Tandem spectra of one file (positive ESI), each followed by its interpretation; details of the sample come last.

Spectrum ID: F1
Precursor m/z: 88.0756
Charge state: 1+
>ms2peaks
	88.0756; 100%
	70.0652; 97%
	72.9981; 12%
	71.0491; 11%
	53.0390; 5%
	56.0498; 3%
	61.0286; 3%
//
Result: Ion C4H10NO+, likely [M+H]+ of C4H9NO; structure open. Observed at 11.9 min.
Ranked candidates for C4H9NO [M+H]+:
  3-iminobutan-2-ol, CC(=N)C(C)O 0.10
  4-iminobutan-2-ol, CC(O)CC=N 0.08
  4-iminobutan-1-ol, N=CCCCO 0.05
  none of these 0.77
Annotated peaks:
  88.0756 C4H10NO+ precursor
  71.0491 C4H7O+ loss of NH3
  70.0652 C4H8N+ loss of H2O
  53.0390 C4H5+ loss of H2O + NH3

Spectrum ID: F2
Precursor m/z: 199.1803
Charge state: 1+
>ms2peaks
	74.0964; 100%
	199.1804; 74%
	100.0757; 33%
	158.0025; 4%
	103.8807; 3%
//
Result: Ion C11H23N2O+, likely [M+H]+ of C11H22N2O; structure open. Class: Organic carbonic acids and derivatives. Observed at 12.0 min.
Ranked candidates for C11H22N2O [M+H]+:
  3-cyclohexyl-1,1-diethylurea, CCN(CC)C(=O)NC1CCCCC1 0.42
  none of these 0.58
Annotated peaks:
  199.1804 C11H23N2O+ precursor
  100.0757 C5H10NO+ loss of C6H13N
  74.0964 C4H12N+ loss of C7H11NO

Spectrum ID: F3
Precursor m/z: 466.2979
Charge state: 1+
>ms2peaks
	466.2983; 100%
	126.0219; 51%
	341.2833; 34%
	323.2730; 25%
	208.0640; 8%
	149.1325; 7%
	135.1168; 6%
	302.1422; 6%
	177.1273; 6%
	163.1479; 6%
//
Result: [M+H-H2O]+ of Taurolithocholic acid (C26H45NO5S); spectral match. C12(C)CCC(O)CC1CCC1C2CCC2(C)C(C(C)CCC(=O)NCCS(=O)(=O)O)CCC12 A positional isomer or stereoisomer could give the same spectrum. Observed at 12.0 min.
Annotated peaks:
  466.2983 C26H44NO4S+ precursor
  341.2833 C24H37O+ loss of C2H7NO3S
  323.2730 C24H35+ loss of C2H9NO4S
  302.1422 C14H24NO4S+ loss of C12H20
  208.0640 C7H14NO4S+ (*C(C)CCC(=O)NCCS(=O)(=O)O)
  177.1273 C12H17O+
  163.1479 C12H19+
  149.1325 C11H17+
  135.1168 C10H15+
  126.0219 C2H8NO3S+

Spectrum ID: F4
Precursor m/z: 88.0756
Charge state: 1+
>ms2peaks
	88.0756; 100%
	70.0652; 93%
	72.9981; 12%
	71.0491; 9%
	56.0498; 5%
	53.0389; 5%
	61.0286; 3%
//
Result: Ion C4H10NO+, likely [M+H]+ of C4H9NO; structure open. Observed at 12.1 min.
Ranked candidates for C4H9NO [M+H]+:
  3-iminobutan-2-ol, CC(=N)C(C)O 0.10
  4-iminobutan-2-ol, CC(O)CC=N 0.08
  4-iminobutan-1-ol, N=CCCCO 0.05
  none of these 0.77
Annotated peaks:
  88.0756 C4H10NO+ precursor
  71.0491 C4H7O+ loss of NH3
  70.0652 C4H8N+ loss of H2O
  56.0498 C3H6N+ loss of CH4O
  53.0389 C4H5+ loss of H2O + NH3

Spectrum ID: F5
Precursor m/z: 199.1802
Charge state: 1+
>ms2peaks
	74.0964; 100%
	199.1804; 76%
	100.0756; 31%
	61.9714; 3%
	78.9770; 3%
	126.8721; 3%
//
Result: Ion C11H23N2O+, likely [M+H]+ of C11H22N2O; structure open. Class: Organic carbonic acids and derivatives. Observed at 12.1 min.
Ranked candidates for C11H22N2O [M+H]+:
  3-cyclohexyl-1,1-diethylurea, CCN(CC)C(=O)NC1CCCCC1 0.47
  none of these 0.53
Annotated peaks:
  199.1804 C11H23N2O+ precursor
  100.0756 C5H10NO+ loss of C6H13N
  74.0964 C4H12N+ loss of C7H11NO

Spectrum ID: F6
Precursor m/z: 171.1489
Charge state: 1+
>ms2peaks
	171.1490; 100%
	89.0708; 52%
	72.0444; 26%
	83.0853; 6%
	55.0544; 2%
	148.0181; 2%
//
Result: Ion C9H19N2O+, likely [M+H]+ of C9H18N2O; structure open. Observed at 12.1 min.
Ranked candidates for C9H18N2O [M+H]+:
  3-Cyclohexyl-1,1-dimethylurea, CN(C)C(=O)NC1CCCCC1 0.28
  none of these 0.72
Annotated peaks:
  171.1490 C9H19N2O+ precursor
  89.0708 C3H9N2O+ loss of C6H10
  83.0853 C6H11+ loss of C3H8N2O
  72.0444 C3H6NO+ loss of C6H13N
  55.0544 C4H7+ loss of C5H12N2O

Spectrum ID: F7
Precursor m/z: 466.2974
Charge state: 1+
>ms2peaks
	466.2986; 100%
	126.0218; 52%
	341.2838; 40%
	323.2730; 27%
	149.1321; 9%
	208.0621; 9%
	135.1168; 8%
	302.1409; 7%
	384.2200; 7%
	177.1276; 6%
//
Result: Neutral formula C26H45NO5S ([M+H-H2O]+); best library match Taurolithocholic acid, SMILES CC(CCC(=O)NCCS(=O)(=O)O)C1CCC2C3CCC4CC(O)CCC4(C)C3CCC12C. Observed at 12.2 min.
Annotated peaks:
  466.2986 C26H44NO4S+ precursor
  384.2200 C20H34NO4S+ loss of C6H10
  341.2838 C24H37O+ loss of C2H7NO3S
  323.2730 C24H35+ loss of C2H9NO4S
  302.1409 C14H24NO4S+ loss of C12H20
  177.1276 C12H17O+
  149.1321 C11H17+
  135.1168 C10H15+
  126.0218 C2H8NO3S+

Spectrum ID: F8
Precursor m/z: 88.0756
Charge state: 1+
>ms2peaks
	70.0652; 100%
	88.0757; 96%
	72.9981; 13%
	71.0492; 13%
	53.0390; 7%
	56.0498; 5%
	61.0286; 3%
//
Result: Ion C4H10NO+, likely [M+H]+ of C4H9NO; structure open. Observed at 12.2 min.
Ranked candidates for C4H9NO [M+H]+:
  3-iminobutan-2-ol, CC(=N)C(C)O 0.10
  4-iminobutan-2-ol, CC(O)CC=N 0.08
  4-iminobutan-1-ol, N=CCCCO 0.05
  none of these 0.77
Annotated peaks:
  88.0757 C4H10NO+ precursor
  71.0492 C4H7O+ loss of NH3
  70.0652 C4H8N+ loss of H2O
  56.0498 C3H6N+ loss of CH4O
  53.0390 C4H5+ loss of H2O + NH3

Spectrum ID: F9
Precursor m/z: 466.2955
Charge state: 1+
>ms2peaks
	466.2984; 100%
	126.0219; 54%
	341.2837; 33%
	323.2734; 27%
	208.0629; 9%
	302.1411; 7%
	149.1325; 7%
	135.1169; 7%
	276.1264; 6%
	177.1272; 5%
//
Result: [M+H-H2O]+ of C26H45NO5S: Taurolithocholic acid, CC(CCC(=O)NCCS(=O)(=O)O)C1CCC2C3CCC4CC(O)CCC4(C)C3CCC12C, or an isomer much like it. Observed at 12.3 min.
Ranked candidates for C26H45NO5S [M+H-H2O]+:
  Taurolithocholic acid, CC(CCC(=O)NCCS(=O)(=O)O)C1CCC2C3CCC4CC(O)CCC4(C)C3CCC12C 0.45
  CC(CCC(=O)NCCS(=O)(=O)O)C1CCC2C3CCC4CC(O)CCC4(C)C3CC(C)C12 0.05
  none of these 0.50
Annotated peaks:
  466.2984 C26H44NO4S+ precursor
  341.2837 C24H37O+ loss of C2H7NO3S
  323.2734 C24H35+ loss of C2H9NO4S
  302.1411 C14H24NO4S+ loss of C12H20
  276.1264 C12H22NO4S+ loss of C14H22
  208.0629 C7H14NO4S+
  177.1272 C12H17O+
  149.1325 C11H17+
  135.1169 C10H15+
  126.0219 C2H8NO3S+

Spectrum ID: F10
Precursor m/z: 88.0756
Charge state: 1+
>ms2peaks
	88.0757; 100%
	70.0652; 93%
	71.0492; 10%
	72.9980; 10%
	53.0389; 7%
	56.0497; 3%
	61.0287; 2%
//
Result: Ion C4H10NO+, likely [M+H]+ of C4H9NO; structure open. Observed at 12.3 min.
Ranked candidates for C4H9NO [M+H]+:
  3-iminobutan-2-ol, CC(=N)C(C)O 0.10
  4-iminobutan-2-ol, CC(O)CC=N 0.08
  4-iminobutan-1-ol, N=CCCCO 0.05
  none of these 0.77
Annotated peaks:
  88.0757 C4H10NO+ precursor
  71.0492 C4H7O+ loss of NH3
  70.0652 C4H8N+ loss of H2O
  53.0389 C4H5+ loss of H2O + NH3

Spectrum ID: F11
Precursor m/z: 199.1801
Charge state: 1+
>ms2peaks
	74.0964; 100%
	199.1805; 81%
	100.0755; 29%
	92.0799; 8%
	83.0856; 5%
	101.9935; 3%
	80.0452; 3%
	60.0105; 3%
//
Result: Ion C11H23N2O+, likely [M+H]+ of C11H22N2O; structure open. Observed at 12.3 min.
Ranked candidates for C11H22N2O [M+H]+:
  3-cyclohexyl-1,1-diethylurea, CCN(CC)C(=O)NC1CCCCC1 0.20
  none of these 0.80
Annotated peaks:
  199.1805 C11H23N2O+ precursor
  100.0755 C5H10NO+ loss of C6H13N
  83.0856 C6H11+ loss of C5H12N2O
  74.0964 C4H12N+ loss of C7H11NO

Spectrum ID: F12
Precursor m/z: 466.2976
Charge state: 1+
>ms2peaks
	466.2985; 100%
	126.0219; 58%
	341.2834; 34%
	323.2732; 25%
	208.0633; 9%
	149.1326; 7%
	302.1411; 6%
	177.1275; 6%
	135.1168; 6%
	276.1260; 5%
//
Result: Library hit: Taurolithocholic acid; C26H45NO5S; [M+H-H2O]+; CC(CCC(=O)NCCS(=O)(=O)O)C1CCC2C3CCC4CC(O)CCC4(C)C3CCC12C. Stereochemistry is not determined. Observed at 12.4 min.
Annotated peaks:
  466.2985 C26H44NO4S+ precursor
  341.2834 C24H37O+ loss of C2H7NO3S
  323.2732 C24H35+ loss of C2H9NO4S
  302.1411 C14H24NO4S+ loss of C12H20
  276.1260 C12H22NO4S+ loss of C14H22
  208.0633 C7H14NO4S+ (*C(C)CCC(=O)NCCS(=O)(=O)O)
  177.1275 C12H17O+
  149.1326 C11H17+
  135.1168 C10H15+
  126.0219 C2H8NO3S+

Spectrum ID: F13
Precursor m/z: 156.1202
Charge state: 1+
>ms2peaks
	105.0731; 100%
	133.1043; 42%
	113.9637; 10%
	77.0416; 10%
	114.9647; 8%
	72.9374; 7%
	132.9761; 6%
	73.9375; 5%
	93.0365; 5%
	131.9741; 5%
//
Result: No confident match or formula. Observed at 12.4 min.

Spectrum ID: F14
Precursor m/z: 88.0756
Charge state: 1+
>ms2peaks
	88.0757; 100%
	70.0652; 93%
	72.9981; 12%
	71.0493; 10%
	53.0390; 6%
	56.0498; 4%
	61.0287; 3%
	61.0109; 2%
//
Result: Ion C4H10NO+, likely [M+H]+ of C4H9NO; structure open. Observed at 12.4 min.
Ranked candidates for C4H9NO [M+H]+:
  3-iminobutan-2-ol, CC(=N)C(C)O 0.10
  4-iminobutan-2-ol, CC(O)CC=N 0.08
  4-iminobutan-1-ol, N=CCCCO 0.05
  none of these 0.77
Annotated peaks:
  88.0757 C4H10NO+ precursor
  71.0493 C4H7O+ loss of NH3
  70.0652 C4H8N+ loss of H2O
  56.0498 C3H6N+ loss of CH4O
  53.0390 C4H5+ loss of H2O + NH3

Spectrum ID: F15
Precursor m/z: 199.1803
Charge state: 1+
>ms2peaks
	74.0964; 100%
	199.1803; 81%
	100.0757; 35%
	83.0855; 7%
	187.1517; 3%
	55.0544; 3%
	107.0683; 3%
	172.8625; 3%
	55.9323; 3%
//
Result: Ion C11H23N2O+, likely [M+H]+ of C11H22N2O; structure open. Class: Organic carbonic acids and derivatives. Observed at 12.5 min.
Ranked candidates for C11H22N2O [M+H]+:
  3-cyclohexyl-1,1-diethylurea, CCN(CC)C(=O)NC1CCCCC1 0.20
  none of these 0.80
Annotated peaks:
  199.1803 C11H23N2O+ precursor
  100.0757 C5H10NO+ loss of C6H13N
  83.0855 C6H11+ loss of C5H12N2O
  74.0964 C4H12N+ loss of C7H11NO

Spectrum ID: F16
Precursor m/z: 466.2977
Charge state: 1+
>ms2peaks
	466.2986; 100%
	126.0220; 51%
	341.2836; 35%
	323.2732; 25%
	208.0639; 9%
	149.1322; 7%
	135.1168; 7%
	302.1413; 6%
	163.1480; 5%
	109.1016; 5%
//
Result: [M+H-H2O]+ of Taurolithocholic acid (C26H45NO5S); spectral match. CC(CCC(=O)NCCS(=O)(=O)O)C1CCC2C3CCC4CC(O)CCC4(C)C3CCC12C. Observed at 12.5 min.
Annotated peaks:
  466.2986 C26H44NO4S+ precursor
  341.2836 C24H37O+ loss of C2H7NO3S
  323.2732 C24H35+ loss of C2H9NO4S
  302.1413 C14H24NO4S+ loss of C12H20
  208.0639 C7H14NO4S+ (*C(C)CCC(=O)NCCS(=O)(=O)O)
  163.1480 C12H19+
  149.1322 C11H17+
  135.1168 C10H15+
  126.0220 C2H8NO3S+
  109.1016 C8H13+

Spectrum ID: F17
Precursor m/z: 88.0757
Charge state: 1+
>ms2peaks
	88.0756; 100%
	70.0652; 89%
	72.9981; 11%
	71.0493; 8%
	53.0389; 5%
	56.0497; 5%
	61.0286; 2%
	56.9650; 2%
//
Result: Ion C4H10NO+, likely [M+H]+ of C4H9NO; structure open. Observed at 12.6 min.
Ranked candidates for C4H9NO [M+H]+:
  3-iminobutan-2-ol, CC(=N)C(C)O 0.10
  4-iminobutan-2-ol, CC(O)CC=N 0.08
  4-iminobutan-1-ol, N=CCCCO 0.05
  none of these 0.77
Annotated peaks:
  88.0756 C4H10NO+ precursor
  71.0493 C4H7O+ loss of NH3
  70.0652 C4H8N+ loss of H2O
  56.0497 C3H6N+ loss of CH4O
  53.0389 C4H5+ loss of H2O + NH3

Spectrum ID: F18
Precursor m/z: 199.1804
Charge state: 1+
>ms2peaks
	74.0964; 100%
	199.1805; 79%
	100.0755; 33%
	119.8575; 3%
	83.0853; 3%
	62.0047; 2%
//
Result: Ion C11H23N2O+, likely [M+H]+ of C11H22N2O; structure open. Class: Organic carbonic acids and derivatives. Observed at 12.6 min.
Ranked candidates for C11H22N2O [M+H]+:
  3-cyclohexyl-1,1-diethylurea, CCN(CC)C(=O)NC1CCCCC1 0.20
  none of these 0.80
Annotated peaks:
  199.1805 C11H23N2O+ precursor
  100.0755 C5H10NO+ loss of C6H13N
  74.0964 C4H12N+ loss of C7H11NO

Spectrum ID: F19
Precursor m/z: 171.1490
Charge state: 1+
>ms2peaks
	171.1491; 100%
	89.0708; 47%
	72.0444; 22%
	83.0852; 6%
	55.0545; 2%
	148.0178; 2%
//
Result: Ion C9H19N2O+, likely [M+H]+ of C9H18N2O; structure open. Observed at 12.6 min.
Ranked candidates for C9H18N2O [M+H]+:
  3-Cyclohexyl-1,1-dimethylurea, CN(C)C(=O)NC1CCCCC1 0.28
  none of these 0.72
Annotated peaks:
  171.1491 C9H19N2O+ precursor
  89.0708 C3H9N2O+ loss of C6H10
  83.0852 C6H11+ loss of C3H8N2O
  72.0444 C3H6NO+ loss of C6H13N
  55.0545 C4H7+ loss of C5H12N2O

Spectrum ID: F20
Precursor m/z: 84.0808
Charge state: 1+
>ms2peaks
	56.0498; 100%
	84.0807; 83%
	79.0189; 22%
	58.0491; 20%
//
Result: Ion C5H10N+, likely [M+H]+ of C5H9N; structure open. Observed at 12.7 min.
Ranked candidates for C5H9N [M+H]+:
  Pentanenitrile, CCCCC#N 0.33
  2-Methylbutyronitrile, CCC(C)C#N 0.06
  1-methyl-1-azaspiro[2.2]pentane, CN1CC12CC2 0.04
  none of these 0.57
Annotated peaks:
  84.0807 C5H10N+ precursor
  56.0498 C3H6N+ loss of C2H4

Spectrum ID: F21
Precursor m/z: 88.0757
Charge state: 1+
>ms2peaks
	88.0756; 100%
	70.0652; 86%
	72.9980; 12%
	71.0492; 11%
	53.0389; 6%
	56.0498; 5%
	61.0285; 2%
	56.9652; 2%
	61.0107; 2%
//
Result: Ion C4H10NO+, likely [M+H]+ of C4H9NO; structure open. Observed at 12.7 min.
Ranked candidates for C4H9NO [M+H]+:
  3-iminobutan-2-ol, CC(=N)C(C)O 0.10
  4-iminobutan-2-ol, CC(O)CC=N 0.08
  4-iminobutan-1-ol, N=CCCCO 0.05
  none of these 0.77
Annotated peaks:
  88.0756 C4H10NO+ precursor
  71.0492 C4H7O+ loss of NH3
  70.0652 C4H8N+ loss of H2O
  56.0498 C3H6N+ loss of CH4O
  53.0389 C4H5+ loss of H2O + NH3

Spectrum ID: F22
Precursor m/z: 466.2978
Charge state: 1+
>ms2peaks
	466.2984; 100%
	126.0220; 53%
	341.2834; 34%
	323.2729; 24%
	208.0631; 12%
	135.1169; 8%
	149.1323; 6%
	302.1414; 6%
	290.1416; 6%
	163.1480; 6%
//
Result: Taurolithocholic acid, C26H45NO5S, [M+H-H2O]+, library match (level 2). SMILES CC(CCC(=O)NCCS(=O)(=O)O)C1CCC2C3CCC4CC(O)CCC4(C)C3CCC12C. Observed at 12.7 min.
Annotated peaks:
  466.2984 C26H44NO4S+ precursor
  341.2834 C24H37O+ loss of C2H7NO3S
  323.2729 C24H35+ loss of C2H9NO4S
  302.1414 C14H24NO4S+ loss of C12H20
  290.1416 C13H24NO4S+ loss of C13H20
  208.0631 C7H14NO4S+ (*C(C)CCC(=O)NCCS(=O)(=O)O)
  163.1480 C12H19+
  149.1323 C11H17+
  135.1169 C10H15+
  126.0220 C2H8NO3S+

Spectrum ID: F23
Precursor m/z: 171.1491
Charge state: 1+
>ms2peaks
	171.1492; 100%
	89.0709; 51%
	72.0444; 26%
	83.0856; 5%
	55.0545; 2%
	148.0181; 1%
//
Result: Ion C9H19N2O+, likely [M+H]+ of C9H18N2O; structure open. Observed at 12.7 min.
Ranked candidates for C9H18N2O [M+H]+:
  3-Cyclohexyl-1,1-dimethylurea, CN(C)C(=O)NC1CCCCC1 0.28
  none of these 0.72
Annotated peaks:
  171.1492 C9H19N2O+ precursor
  89.0709 C3H9N2O+ loss of C6H10
  83.0856 C6H11+ loss of C3H8N2O
  72.0444 C3H6NO+ loss of C6H13N

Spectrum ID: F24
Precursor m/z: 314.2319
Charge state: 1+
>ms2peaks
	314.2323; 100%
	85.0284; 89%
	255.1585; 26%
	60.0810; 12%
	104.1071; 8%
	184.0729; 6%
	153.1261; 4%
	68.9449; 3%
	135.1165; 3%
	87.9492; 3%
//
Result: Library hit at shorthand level: CAR 10:1 | C17H32NO4 | [M]+. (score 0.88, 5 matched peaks). Observed at 12.7 min.
Annotated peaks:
  314.2323 C17H32NO4+ precursor
  255.1585 C14H23O4+ loss of C3H9N
  135.1165 C10H15+ loss of C7H17NO4
  85.0284 C4H5O2+
  60.0810 C3H10N+

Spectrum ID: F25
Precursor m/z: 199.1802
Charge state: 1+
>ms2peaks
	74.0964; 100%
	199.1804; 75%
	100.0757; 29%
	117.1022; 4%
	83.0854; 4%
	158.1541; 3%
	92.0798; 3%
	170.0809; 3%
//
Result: Ion C11H23N2O+, likely [M+H]+ of C11H22N2O; structure open. Observed at 12.7 min.
Ranked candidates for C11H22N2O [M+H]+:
  3-cyclohexyl-1,1-diethylurea, CCN(CC)C(=O)NC1CCCCC1 0.20
  none of these 0.80
Annotated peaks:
  199.1804 C11H23N2O+ precursor
  100.0757 C5H10NO+ loss of C6H13N
  74.0964 C4H12N+ loss of C7H11NO

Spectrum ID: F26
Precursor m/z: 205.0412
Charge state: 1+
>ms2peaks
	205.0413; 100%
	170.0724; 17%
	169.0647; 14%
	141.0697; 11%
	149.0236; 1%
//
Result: Composition C12H10ClO+; not identified further. Observed at 12.8 min.
Annotated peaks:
  205.0413 C12H10ClO+ precursor
  170.0724 C12H10O+•
  169.0647 C12H9O+ loss of HCl
  141.0697 C11H9+ loss of CHClO

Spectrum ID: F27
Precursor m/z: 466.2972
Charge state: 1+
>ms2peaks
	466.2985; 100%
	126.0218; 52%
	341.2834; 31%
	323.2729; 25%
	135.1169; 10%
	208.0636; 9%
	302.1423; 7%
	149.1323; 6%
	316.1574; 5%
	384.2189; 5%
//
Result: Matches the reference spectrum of Taurolithocholic acid. Formula C26H45NO5S, ion [M+H-H2O]+, structure C1CC2CC(O)CCC2(C)C2CCC3(C)C(C(C)CCC(=O)NCCS(=O)(=O)O)CCC3C12. Observed at 12.8 min.
Annotated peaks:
  466.2985 C26H44NO4S+ precursor
  384.2189 C20H34NO4S+ loss of C6H10
  341.2834 C24H37O+ loss of C2H7NO3S
  323.2729 C24H35+ loss of C2H9NO4S
  316.1574 C15H26NO4S+ loss of C11H18
  302.1423 C14H24NO4S+ loss of C12H20
  208.0636 C7H14NO4S+ (*C(C)CCC(=O)NCCS(=O)(=O)O)
  149.1323 C11H17+
  135.1169 C10H15+
  126.0218 C2H8NO3S+

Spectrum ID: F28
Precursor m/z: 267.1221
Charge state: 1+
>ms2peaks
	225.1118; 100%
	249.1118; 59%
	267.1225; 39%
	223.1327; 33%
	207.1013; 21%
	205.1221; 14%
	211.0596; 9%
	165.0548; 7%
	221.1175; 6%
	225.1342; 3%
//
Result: Composition C14H19O5+; not identified further. Observed at 12.8 min.
Annotated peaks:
  267.1225 C14H19O5+ precursor
  249.1118 C14H17O4+ loss of H2O
  225.1118 C12H17O4+ loss of C2H2O
  223.1327 C13H19O3+ loss of CO2
  221.1175 C13H17O3+ loss of CH2O2
  211.0596 C10H11O5+ loss of C4H8
  207.1013 C12H15O3+ loss of C2H4O2
  205.1221 C13H17O2+ loss of CH2O3
  165.0548 C9H9O3+ loss of C5H10O2

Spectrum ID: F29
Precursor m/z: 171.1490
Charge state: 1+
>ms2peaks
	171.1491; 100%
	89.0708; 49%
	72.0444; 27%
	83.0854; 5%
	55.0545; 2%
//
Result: Ion C9H19N2O+, likely [M+H]+ of C9H18N2O; structure open. Observed at 12.8 min.
Ranked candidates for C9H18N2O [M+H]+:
  3-Cyclohexyl-1,1-dimethylurea, CN(C)C(=O)NC1CCCCC1 0.28
  none of these 0.72
Annotated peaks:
  171.1491 C9H19N2O+ precursor
  89.0708 C3H9N2O+ loss of C6H10
  83.0854 C6H11+ loss of C3H8N2O
  72.0444 C3H6NO+ loss of C6H13N

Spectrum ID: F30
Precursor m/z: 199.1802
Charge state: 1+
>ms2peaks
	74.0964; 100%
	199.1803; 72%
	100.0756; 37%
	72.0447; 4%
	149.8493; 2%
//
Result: Ion C11H23N2O+, likely [M+H]+ of C11H22N2O; structure open. Observed at 12.8 min.
Ranked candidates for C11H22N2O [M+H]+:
  3-cyclohexyl-1,1-diethylurea, CCN(CC)C(=O)NC1CCCCC1 0.20
  none of these 0.80
Annotated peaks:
  199.1803 C11H23N2O+ precursor
  100.0756 C5H10NO+ loss of C6H13N
  74.0964 C4H12N+ loss of C7H11NO
  72.0447 C3H6NO+ loss of C8H17N

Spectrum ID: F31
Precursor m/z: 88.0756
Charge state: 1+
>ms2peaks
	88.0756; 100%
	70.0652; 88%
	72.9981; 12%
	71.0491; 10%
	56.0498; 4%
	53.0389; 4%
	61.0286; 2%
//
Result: Ion C4H10NO+, likely [M+H]+ of C4H9NO; structure open. Observed at 12.9 min.
Ranked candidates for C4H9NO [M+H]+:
  3-iminobutan-2-ol, CC(=N)C(C)O 0.10
  4-iminobutan-2-ol, CC(O)CC=N 0.08
  4-iminobutan-1-ol, N=CCCCO 0.05
  none of these 0.77
Annotated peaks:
  88.0756 C4H10NO+ precursor
  71.0491 C4H7O+ loss of NH3
  70.0652 C4H8N+ loss of H2O
  56.0498 C3H6N+ loss of CH4O
  53.0389 C4H5+ loss of H2O + NH3

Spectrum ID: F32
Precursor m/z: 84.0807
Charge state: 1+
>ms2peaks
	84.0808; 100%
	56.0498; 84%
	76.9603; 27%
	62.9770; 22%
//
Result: Ion C5H10N+, likely [M+H]+ of C5H9N; structure open. Observed at 12.9 min.
Ranked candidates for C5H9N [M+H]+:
  Pentanenitrile, CCCCC#N 0.33
  2-Methylbutyronitrile, CCC(C)C#N 0.06
  1-methyl-1-azaspiro[2.2]pentane, CN1CC12CC2 0.04
  none of these 0.57
Annotated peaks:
  84.0808 C5H10N+ precursor
  56.0498 C3H6N+ loss of C2H4

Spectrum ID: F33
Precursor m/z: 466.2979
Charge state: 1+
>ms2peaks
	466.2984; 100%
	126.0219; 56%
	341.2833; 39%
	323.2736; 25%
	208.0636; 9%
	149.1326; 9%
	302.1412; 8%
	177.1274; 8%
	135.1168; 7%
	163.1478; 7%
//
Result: Putatively Taurolithocholic acid (C26H45NO5S, [M+H-H2O]+): CC(CCC(=O)NCCS(=O)(=O)O)C1CCC2C3CCC4CC(O)CCC4(C)C3CCC12C. Observed at 12.9 min.
Annotated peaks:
  466.2984 C26H44NO4S+ precursor
  341.2833 C24H37O+ loss of C2H7NO3S
  323.2736 C24H35+ loss of C2H9NO4S
  302.1412 C14H24NO4S+ loss of C12H20
  208.0636 C7H14NO4S+ (*C(C)CCC(=O)NCCS(=O)(=O)O)
  177.1274 C12H17O+
  163.1478 C12H19+
  149.1326 C11H17+
  135.1168 C10H15+
  126.0219 C2H8NO3S+

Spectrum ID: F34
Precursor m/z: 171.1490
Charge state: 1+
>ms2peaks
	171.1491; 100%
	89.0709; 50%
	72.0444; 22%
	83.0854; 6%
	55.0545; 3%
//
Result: Ion C9H19N2O+, likely [M+H]+ of C9H18N2O; structure open. Observed at 12.9 min.
Ranked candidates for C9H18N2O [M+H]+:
  3-Cyclohexyl-1,1-dimethylurea, CN(C)C(=O)NC1CCCCC1 0.28
  none of these 0.72
Annotated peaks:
  171.1491 C9H19N2O+ precursor
  89.0709 C3H9N2O+ loss of C6H10
  83.0854 C6H11+ loss of C3H8N2O
  72.0444 C3H6NO+ loss of C6H13N
  55.0545 C4H7+ loss of C5H12N2O

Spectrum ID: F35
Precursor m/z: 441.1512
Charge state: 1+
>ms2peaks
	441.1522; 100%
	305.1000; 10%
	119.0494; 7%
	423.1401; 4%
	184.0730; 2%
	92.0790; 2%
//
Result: Composition C22H26NaO8+; not identified further. Observed at 13.0 min.
Annotated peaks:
  441.1522 C22H26NaO8+ precursor
  423.1401 C22H24NaO7+ loss of H2O
  305.1000 C14H18NaO6+ loss of C8H8O2
  184.0730 C9H12O4+•
  119.0494 C8H7O+

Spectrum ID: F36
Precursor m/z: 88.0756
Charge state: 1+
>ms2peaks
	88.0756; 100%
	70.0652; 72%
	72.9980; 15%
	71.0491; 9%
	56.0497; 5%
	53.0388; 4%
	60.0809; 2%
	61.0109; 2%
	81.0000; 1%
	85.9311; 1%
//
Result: Composition C4H10NO+; not identified further. Observed at 13.0 min.
Annotated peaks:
  88.0756 C4H10NO+ precursor
  71.0491 C4H7O+ loss of NH3
  70.0652 C4H8N+ loss of H2O
  56.0497 C3H6N+ loss of CH4O
  53.0388 C4H5+ loss of H2O + NH3

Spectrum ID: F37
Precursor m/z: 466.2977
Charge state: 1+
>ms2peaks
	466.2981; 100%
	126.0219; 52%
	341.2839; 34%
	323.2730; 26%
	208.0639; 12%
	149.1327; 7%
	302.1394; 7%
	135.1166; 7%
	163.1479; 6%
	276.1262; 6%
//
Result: [M+H-H2O]+ of Taurolithocholic acid (C26H45NO5S); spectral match. C1CC2(C)C(C(C)CCC(=O)NCCS(=O)(=O)O)CCC2C2CCC3CC(O)CCC3(C)C12. Observed at 13.0 min.
Annotated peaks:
  466.2981 C26H44NO4S+ precursor
  341.2839 C24H37O+ loss of C2H7NO3S
  323.2730 C24H35+ loss of C2H9NO4S
  276.1262 C12H22NO4S+ loss of C14H22
  208.0639 C7H14NO4S+ (*C(C)CCC(=O)NCCS(=O)(=O)O)
  163.1479 C12H19+
  149.1327 C11H17+
  135.1166 C10H15+
  126.0219 C2H8NO3S+

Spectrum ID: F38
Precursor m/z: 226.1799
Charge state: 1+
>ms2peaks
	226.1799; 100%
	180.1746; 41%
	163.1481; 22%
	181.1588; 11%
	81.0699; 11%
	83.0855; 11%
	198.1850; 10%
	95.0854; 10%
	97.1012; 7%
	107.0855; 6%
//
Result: Composition C13H24NO2+; not identified further. Observed at 13.1 min.
Annotated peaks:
  226.1799 C13H24NO2+ precursor
  198.1850 C12H24NO+ loss of CO
  181.1588 C12H21O+ loss of CH3NO
  180.1746 C12H22N+ loss of CH2O2
  163.1481 C12H19+ loss of CH5NO2
  107.0855 C8H11+ loss of C5H13NO2
  97.1012 C7H13+ loss of C6H11NO2
  95.0854 C7H11+ loss of C6H13NO2
  83.0855 C6H11+ loss of C7H13NO2
  81.0699 C6H9+ loss of C7H15NO2

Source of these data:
Organism or sample type: Homo sapiens
Preparation in this study: UHPLC-MS/MS on Vanquish with Q-Exactive Orbitrap, positive polarity, data-dependent MS2 with different intensity/exclusion settings (IE0, IE1, IE2); pooled reference materials.
This injection: material: serum; method: LC-MS/MS positive, data-dependent MS2 setting IE0
Data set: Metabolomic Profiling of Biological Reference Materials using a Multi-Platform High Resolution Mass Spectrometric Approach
